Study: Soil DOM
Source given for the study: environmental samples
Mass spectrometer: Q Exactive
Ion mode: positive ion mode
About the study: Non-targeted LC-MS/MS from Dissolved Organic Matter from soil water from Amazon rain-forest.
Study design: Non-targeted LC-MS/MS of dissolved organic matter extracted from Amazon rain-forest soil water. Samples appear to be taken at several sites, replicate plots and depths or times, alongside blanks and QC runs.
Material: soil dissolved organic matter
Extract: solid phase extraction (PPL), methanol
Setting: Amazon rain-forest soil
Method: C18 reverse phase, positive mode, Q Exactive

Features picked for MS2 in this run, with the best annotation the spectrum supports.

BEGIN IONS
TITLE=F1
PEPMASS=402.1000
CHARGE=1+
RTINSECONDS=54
111.044 78 C6H7O2+
135.044 80 C8H7O2+
139.038 94 C7H7O3+
187.074 78 C12H11O2+
189.054 90 C11H9O3+
191.070 112 C11H11O3+
203.070 94 C12H11O3+
215.033 89 C12H7O4+
219.028 74 C11H7O5+
219.064 73 C12H11O4+
231.065 127 C13H11O4+
233.044 75 C12H9O5+
235.058 75 C12H11O5+
241.049 84 C14H9O4+
247.059 87 C13H11O5+
259.059 91 C14H11O5+
261.040 90
261.075 74 C14H13O5+
275.054 205 C14H11O6+
277.069 93 C14H13O6+
293.064 237 C14H13O7+
303.049 86 C15H11O7+ loss of CH9NO4
307.043 105 C14H11O8+ loss of C2H9NO3
321.026 105
321.059 472 C15H13O8+ loss of CH7NO3
321.097 196
331.043 81 C16H11O8+ loss of H9NO3
331.079 86
339.069 416 C15H15O9+ loss of CH5NO2
349.054 430 C16H13O9+ loss of 2 H2O + NH3
349.092 243
353.050 84
367.027 150
367.065 999 C16H15O10+ loss of H2O + NH3
367.103 221
385.073 428
END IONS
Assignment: C16H20NO11+; most likely C16H16O11 as [M+NH4]+. No structure assigned.

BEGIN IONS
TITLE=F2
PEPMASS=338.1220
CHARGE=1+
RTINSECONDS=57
110.060 27 C6H8NO+
111.135 13
120.044 17 C7H6NO+
122.060 13
138.054 317 C7H8NO2+
139.039 16 C7H7O3+
151.040 14
152.070 15 C8H10NO2+
170.081 63 C8H12NO3+
206.044 15 C10H8NO4+
216.102 21 C13H14NO2+
228.064 16 C13H10NO3+
232.095 17 C13H14NO3+
242.080 18 C14H12NO3+ loss of C2H8O4
260.090 20 C14H14NO4+ loss of C2H6O3
288.085 87 C15H14NO5+ loss of CH6O2
292.118 17
320.112 156 C16H18NO6+ loss of H2O
338.124 999 C16H20NO7+ (precursor)
END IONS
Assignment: Composition C16H20NO7+; not identified further.

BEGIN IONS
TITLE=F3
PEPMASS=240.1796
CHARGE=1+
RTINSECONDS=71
89.059 411 C4H9O2+
107.070 55 C4H11O3+
133.085 276
151.096 47 C6H15O4+ loss of C4H11NO
177.111 57 C8H17O4+ loss of C2H9NO
195.122 999 C8H19O5+ loss of C2H7N
END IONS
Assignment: C10H26NO5+; most likely C10H22O5 as [M+NH4]+. No structure assigned. Class: Organooxygen compounds.
Ranked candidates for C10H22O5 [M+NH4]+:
3,6,9,12-Tetraoxatetradecan-1-ol, CCOCCOCCOCCOCCO, p=43%
other, p=57%
